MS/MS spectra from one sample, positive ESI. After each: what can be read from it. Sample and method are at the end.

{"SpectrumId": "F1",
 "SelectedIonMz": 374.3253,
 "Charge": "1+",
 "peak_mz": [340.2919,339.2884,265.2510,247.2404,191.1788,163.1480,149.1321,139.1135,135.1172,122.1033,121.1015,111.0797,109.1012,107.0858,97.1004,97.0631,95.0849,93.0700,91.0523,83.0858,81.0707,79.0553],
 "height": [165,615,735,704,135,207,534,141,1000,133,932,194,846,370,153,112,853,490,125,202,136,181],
 "ann": ["","C21H39O3+ (H2O + NH3 lost)","C18H33O+","","C14H23+","C12H19+","C11H17+","","C10H15+","","C9H13+","C7H11O+","C8H13+","C8H11+","C7H13+","","C7H11+","C7H9+","","C6H11+","C6H9+",""]}
Annotation: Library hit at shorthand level: MG 18:1 | C21H40O4 | [M+NH4]+. Double-bond position and branching are not determined. It comes off at 8.5 min.

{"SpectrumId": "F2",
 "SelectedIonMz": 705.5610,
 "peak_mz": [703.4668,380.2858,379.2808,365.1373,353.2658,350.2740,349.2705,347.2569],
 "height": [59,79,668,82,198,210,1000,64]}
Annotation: Unknown. It comes off at 8.5 min.

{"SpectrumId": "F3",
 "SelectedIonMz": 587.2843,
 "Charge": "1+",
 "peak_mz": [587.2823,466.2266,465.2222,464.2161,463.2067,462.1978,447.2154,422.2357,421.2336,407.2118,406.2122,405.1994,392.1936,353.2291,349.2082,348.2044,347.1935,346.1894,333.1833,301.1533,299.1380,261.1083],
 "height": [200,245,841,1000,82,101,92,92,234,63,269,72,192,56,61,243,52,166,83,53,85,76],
 "ann": ["C33H39N4O6+ precursor","","","C26H30N3O5+","","","C28H31O5+","","C22H33N2O6+","C28H27N2O+","C24H28N3O3+","","C20H28N2O6+•","","","C19H28N2O4+•","","C22H24N3O+","","C17H21N2O3+","C17H19N2O3+","C10H17N2O6+"]}
Annotation: C33H39N4O6+; most likely C33H38N4O6 as [M+H]+. No structure assigned. Likely class: Tetrapyrroles and derivatives. (p = 0.99). It comes off at 4.9 min.
Chance of each structure for C33H38N4O6 [M+H]+: C=CC1=C(C)C(Cc2[nH]c(C=c3[nH]c(=CC4=NC(=O)C(C)C4=CC)c(C)c3CCC(=O)O)c(CCC(=O)O)c2C)NC1=O 0.22; not listed 0.78

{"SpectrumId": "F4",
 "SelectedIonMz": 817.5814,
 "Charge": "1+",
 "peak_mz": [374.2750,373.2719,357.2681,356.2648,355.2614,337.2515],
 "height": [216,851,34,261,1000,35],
 "ann": ["","C24H37O3+","","","C24H35O2+",""]}
Annotation: The ion is C48H81O10+. Likely class: Steroids and steroid derivatives. (p = 1.00). It comes off at 5.4 min.

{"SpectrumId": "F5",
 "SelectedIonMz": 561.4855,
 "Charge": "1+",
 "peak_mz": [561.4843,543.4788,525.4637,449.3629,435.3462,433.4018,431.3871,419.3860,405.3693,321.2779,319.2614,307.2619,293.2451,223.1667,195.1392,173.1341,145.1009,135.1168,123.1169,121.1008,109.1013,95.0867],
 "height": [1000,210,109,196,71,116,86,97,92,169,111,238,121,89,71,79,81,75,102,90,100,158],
 "ann": ["C36H65O4+ precursor","C36H63O3+ (H2O lost)","C36H61O2+ (2 H2O lost)","C28H49O4+","C27H47O4+","C29H53O2+","C29H51O2+","C28H51O2+","","C21H37O2+","C21H35O2+","C20H35O2+","","","","","C11H13+","C10H15+","C9H15+","C9H13+","C8H13+",""]}
Annotation: The ion is C36H65O4+. Likely class: Fatty Acyls. (p = 0.93). It comes off at 7.2 min.

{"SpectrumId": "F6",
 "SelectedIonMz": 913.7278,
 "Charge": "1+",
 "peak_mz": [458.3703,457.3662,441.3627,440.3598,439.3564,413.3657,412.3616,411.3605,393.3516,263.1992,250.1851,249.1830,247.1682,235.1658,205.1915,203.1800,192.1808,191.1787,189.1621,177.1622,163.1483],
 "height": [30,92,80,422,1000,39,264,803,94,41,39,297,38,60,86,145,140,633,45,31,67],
 "ann": ["","C30H49O3+","","","C30H47O2+","","","C29H47O+","C29H45+","C17H27O2+","","","","","","C15H23+","","C14H23+","","","C12H19+"]}
Annotation: The ion is C60H97O6+. (p = 0.96). It comes off at 8.3 min.

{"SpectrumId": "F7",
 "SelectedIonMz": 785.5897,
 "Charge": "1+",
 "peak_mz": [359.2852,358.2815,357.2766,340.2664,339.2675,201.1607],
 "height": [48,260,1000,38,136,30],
 "ann": ["","","C24H37O2+","","C24H35O+",""]}
Annotation: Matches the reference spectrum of Hyodeoxycholic acid. Formula C24H40O4, ion [2M+H]+, structure CC(CCC(=O)O)C1CCC2C3CC(O)C4CC(O)CCC4(C)C3CCC12C. Alternative with the same formula: CC(CCC(=O)O)C1CCC2C3CCC4CC(O)CC(O)C4(C)C3CCC12C. Class: Lipids and lipid-like molecules / Steroids and steroid derivatives. It comes off at 5.6 min.

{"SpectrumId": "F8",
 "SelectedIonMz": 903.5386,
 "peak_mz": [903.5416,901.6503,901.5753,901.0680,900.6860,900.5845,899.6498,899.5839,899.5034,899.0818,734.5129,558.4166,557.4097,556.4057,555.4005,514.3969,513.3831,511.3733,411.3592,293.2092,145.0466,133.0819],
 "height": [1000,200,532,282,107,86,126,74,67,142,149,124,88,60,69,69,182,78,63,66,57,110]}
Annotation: No annotation. It comes off at 10.4 min.

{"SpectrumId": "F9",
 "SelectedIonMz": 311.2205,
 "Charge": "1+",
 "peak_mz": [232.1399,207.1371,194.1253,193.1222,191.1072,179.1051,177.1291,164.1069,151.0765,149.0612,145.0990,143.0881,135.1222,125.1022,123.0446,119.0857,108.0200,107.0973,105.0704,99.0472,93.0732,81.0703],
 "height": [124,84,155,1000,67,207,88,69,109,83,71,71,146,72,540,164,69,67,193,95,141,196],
 "ann": ["","C13H19O2+","","C12H17O2+","","","","","","","","","","","C7H7O2+","C9H11+","","","C8H9+","","","C6H9+"]}
Annotation: The ion is C18H31O4+. (p = 0.91). It comes off at 6.7 min.

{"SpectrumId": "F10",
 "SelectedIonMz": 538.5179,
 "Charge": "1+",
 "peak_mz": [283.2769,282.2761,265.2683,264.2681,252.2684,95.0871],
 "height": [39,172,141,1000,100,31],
 "ann": ["","","","C18H34N+","C17H34N+",""]}
Annotation: C34H67NO3, seen as [M+H]+: Cer 18:1;O2/16:0. Double-bond positions are not determined. Compound class: ceramide. It comes off at 12.4 min.

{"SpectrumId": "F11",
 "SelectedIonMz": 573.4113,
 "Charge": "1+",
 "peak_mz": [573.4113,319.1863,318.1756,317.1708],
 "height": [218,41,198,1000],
 "ann": ["C33H58NaO6+ precursor","C17H28NaO4+","","C17H26NaO4+"]}
Annotation: C33H58NaO6+; most likely C33H58O6 as [M+Na]+. No structure assigned. (p = 0.91). It comes off at 10.2 min.

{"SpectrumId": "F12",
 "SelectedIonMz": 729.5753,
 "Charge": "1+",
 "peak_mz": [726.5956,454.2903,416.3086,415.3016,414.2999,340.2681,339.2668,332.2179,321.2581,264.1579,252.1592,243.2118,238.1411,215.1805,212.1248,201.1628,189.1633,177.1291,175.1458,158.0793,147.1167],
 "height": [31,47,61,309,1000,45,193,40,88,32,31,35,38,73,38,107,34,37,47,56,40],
 "ann": ["","","","","C26H40NO3+","","C24H35O+","","C24H33+","","","","","","","C15H21+","","","","",""]}
Annotation: The ion is C44H77N2O6+. Another ion of the same compound would help confirm this. (p = 0.91). It comes off at 10.0 min.

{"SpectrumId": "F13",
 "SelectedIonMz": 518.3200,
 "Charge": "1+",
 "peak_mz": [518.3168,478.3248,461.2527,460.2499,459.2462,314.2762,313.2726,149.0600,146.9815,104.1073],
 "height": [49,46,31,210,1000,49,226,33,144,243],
 "ann": ["C24H50NNaO7P+ precursor","","","","C21H41NaO7P+ (C3H9N lost)","","C19H37O3+","","C2H5NaO4P+","C5H14NO+"]}
Annotation: [M+Na]+ of C24H50NO7P. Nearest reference: LPC 16:0; the fit is partial. It comes off at 6.7 min.

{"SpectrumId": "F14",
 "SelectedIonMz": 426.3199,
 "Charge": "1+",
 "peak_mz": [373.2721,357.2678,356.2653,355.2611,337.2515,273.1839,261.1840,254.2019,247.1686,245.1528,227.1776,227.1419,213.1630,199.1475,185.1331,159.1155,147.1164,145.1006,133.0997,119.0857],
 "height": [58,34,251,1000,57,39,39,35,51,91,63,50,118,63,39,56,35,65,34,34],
 "ann": ["C24H37O3+ (2 H2O + NH3 lost)","","","C24H35O2+ (H9NO3 lost)","C24H33O+ (H11NO4 lost)","","","","","","","C16H19O+","C16H21+","C15H19+","","","","C11H13+","",""]}
Annotation: cholic acid, CC(CCC(=O)O)C1CCC2C3C(O)CC4CC(O)CCC4(C)C3CC(O)C12C or a close isomer (C24H40O5, [M+NH4]+). (p = 0.98). It comes off at 5.5 min.
Chance of each structure for C24H40O5 [M+NH4]+: cholic acid, CC(CCC(=O)O)C1CCC2C3C(O)CC4CC(O)CCC4(C)C3CC(O)C12C 0.45; Muricholic acid, CC(CCC(=O)O)C1CCC2C3C(O)C(O)C4CC(O)CCC4(C)C3CCC12C 0.10; CC(CCC(=O)O)C1C(O)CC2C3C(O)CC4CCCCC4(C)C3CC(O)C21C 0.07; CC(CCC(=O)O)C1CC(O)C2C3CCC4CC(O)CCC4(C)C3C(O)CC12C 0.05; 1,3,12-Trihydroxycholan-24-oic acid, CC(CCC(=O)O)C1CCC2C3CCC4CC(O)CC(O)C4(C)C3CC(O)C12C 0.04; not listed 0.29

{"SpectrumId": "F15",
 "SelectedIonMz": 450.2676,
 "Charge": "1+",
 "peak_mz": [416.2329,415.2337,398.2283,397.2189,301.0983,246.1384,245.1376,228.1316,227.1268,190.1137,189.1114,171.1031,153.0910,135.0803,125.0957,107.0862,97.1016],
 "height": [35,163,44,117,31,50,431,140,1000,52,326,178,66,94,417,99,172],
 "ann": ["","C21H35O8+ (H2O + NH3 lost)","","","","","C12H21O5+","","C12H19O4+","","C9H17O4+","C12H13N+•","C9H13O2+","C9H11O+","C8H13O+","C8H11+","C7H13+"]}
Annotation: Best ion formula, uncertain: C21H40NO9+. It comes off at 5.2 min.

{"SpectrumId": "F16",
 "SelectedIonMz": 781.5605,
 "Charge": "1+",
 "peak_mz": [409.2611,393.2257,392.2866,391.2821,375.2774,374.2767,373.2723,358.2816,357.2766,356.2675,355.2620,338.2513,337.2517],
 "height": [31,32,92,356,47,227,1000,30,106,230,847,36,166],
 "ann": ["","","","C24H39O4+","","","C24H37O3+","","C24H37O2+","","C24H35O2+","","C24H33O+"]}
Annotation: The ion is C48H77O8+. Likely class: Steroids and steroid derivatives. (p = 1.00). It comes off at 5.9 min.

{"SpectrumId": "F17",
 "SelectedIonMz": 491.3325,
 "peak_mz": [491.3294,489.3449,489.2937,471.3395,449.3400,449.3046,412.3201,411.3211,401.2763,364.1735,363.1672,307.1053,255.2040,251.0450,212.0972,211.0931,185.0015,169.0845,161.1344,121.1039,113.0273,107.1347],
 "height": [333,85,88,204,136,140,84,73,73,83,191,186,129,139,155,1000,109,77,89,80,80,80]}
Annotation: Not annotated. It comes off at 8.4 min.

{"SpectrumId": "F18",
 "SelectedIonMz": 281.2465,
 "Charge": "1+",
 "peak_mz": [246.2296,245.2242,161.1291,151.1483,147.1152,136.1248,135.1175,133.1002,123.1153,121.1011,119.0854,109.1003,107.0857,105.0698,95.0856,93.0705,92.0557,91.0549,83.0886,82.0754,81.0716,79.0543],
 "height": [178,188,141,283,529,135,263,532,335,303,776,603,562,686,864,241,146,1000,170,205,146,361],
 "ann": ["","","","C11H19+","","","C10H15+","C10H13+","","C9H13+","C9H11+","C8H13+","C8H11+","C8H9+","C7H11+","C7H9+","","C7H7+","","","","C6H7+"]}
Annotation: The ion is C18H33O2+. Likely class: Fatty Acyls. (p = 1.00). It comes off at 7.1 min.

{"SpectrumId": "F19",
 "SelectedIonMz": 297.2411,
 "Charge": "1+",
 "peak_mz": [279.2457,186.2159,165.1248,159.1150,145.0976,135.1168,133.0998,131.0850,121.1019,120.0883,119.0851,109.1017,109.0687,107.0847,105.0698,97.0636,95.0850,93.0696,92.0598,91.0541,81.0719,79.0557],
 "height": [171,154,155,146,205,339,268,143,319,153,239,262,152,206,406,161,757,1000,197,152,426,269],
 "ann": ["","","","","","C10H15+","","C10H11+","C9H13+","","C9H11+","C8H13+","","C8H11+","C8H9+","","C7H11+","C7H9+","","C7H7+","",""]}
Annotation: The ion is C18H33O3+. (p = 0.99). It comes off at 7.3 min.

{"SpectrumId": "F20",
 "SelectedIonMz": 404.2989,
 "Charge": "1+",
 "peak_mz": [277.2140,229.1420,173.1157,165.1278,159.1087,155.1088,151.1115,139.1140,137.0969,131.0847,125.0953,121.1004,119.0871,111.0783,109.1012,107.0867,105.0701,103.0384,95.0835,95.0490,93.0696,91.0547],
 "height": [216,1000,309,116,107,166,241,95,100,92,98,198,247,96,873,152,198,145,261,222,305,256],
 "ann": ["","C12H21O4+","","C11H17O+","","","C10H15O+","","","C10H11+","C8H13O+","C9H13+","","","C8H13+","","C8H9+","C4H7O3+","","C6H7O+","C7H9+","C7H7+"]}
Annotation: C21H42NO6+; most likely C21H38O6 as [M+NH4]+. No structure assigned. (p = 0.92). It comes off at 5.8 min.

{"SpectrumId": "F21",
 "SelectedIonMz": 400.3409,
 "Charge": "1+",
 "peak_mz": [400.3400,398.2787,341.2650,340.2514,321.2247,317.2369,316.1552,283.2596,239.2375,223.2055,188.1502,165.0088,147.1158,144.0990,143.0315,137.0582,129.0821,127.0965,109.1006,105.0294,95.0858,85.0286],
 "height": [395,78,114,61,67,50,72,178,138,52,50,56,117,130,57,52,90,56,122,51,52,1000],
 "ann": ["C23H46NO4+ precursor","","","","","","","","C16H31O+","C15H27O+","","","C11H15+","","","","","","C8H13+","","C7H11+","C4H5O2+"]}
Annotation: The ion is C23H46NO4+. (p = 1.00). It comes off at 7.2 min.

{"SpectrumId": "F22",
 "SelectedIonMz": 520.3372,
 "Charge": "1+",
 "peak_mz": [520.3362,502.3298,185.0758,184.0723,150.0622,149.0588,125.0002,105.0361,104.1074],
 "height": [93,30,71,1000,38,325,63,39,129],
 "ann": ["C26H51NO7P+ precursor","","","C5H15NO4P+","","C9H9O2+","C2H6O4P+","","C5H14NO+"]}
Annotation: [M+H]+ of LPC 18:2, C26H50NO7P (rule-based lipid annotation). It comes off at 6.5 min.

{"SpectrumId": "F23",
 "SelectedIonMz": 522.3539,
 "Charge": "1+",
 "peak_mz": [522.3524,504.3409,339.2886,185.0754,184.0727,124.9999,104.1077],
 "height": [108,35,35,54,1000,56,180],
 "ann": ["C26H53NO7P+ precursor","","","","C5H15NO4P+","C2H6O4P+","C5H14NO+"]}
Annotation: Fragments are those of a lysophosphatidylcholine. Mass fits LPC 18:1, C26H52NO7P, as [M+H]+. It comes off at 6.9 min.

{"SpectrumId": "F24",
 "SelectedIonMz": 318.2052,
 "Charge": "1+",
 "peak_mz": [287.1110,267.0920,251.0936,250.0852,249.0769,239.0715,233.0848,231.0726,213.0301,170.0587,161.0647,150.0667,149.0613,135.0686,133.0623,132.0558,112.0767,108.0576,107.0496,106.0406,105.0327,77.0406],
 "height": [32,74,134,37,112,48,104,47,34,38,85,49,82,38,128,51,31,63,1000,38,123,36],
 "ann": ["","","","","","","","","","","","","","","","","","","C7H7O+","","C7H5O+",""]}
Annotation: The ion is C19H28NO3+. (p = 0.95). It comes off at 5.3 min.

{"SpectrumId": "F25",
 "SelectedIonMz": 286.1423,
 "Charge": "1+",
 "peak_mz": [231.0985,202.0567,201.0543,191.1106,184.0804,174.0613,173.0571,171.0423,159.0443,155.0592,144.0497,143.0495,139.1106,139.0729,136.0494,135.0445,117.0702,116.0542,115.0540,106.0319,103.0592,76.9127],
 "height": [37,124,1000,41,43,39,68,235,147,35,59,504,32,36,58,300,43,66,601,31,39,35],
 "ann": ["","","C12H9O3+ (C5H11N lost)","","","","","","C10H7O2+","","","C10H7O+","","","","C8H7O2+","C9H9+","","C9H7+","","",""]}
Annotation: The ion is C17H20NO3+. Likely class: Benzodioxoles. (p = 1.00). It comes off at 5.9 min.

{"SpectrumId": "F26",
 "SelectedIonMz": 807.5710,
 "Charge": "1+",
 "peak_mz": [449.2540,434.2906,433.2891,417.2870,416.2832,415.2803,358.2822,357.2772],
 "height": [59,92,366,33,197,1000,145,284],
 "ann": ["C25H37O7+","","C33H37+","","","C24H40NaO4+","",""]}
Annotation: The ion is C48H80NaO8+. Likely class: Steroids and steroid derivatives. (p = 1.00). It comes off at 6.2 min.

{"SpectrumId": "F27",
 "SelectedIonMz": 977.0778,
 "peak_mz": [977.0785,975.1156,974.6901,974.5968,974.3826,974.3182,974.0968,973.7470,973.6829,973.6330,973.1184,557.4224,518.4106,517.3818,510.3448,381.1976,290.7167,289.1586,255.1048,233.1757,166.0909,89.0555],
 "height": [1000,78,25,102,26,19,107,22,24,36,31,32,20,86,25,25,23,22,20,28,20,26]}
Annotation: Not annotated. It comes off at 10.3 min.

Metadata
Sample origin: Homo sapiens
Mass spectrometer: maXis
Study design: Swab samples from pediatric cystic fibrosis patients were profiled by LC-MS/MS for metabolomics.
Method: maXis LC-MS/MS
Clinical group: pediatric cystic fibrosis
Title: Pediatric CF samples
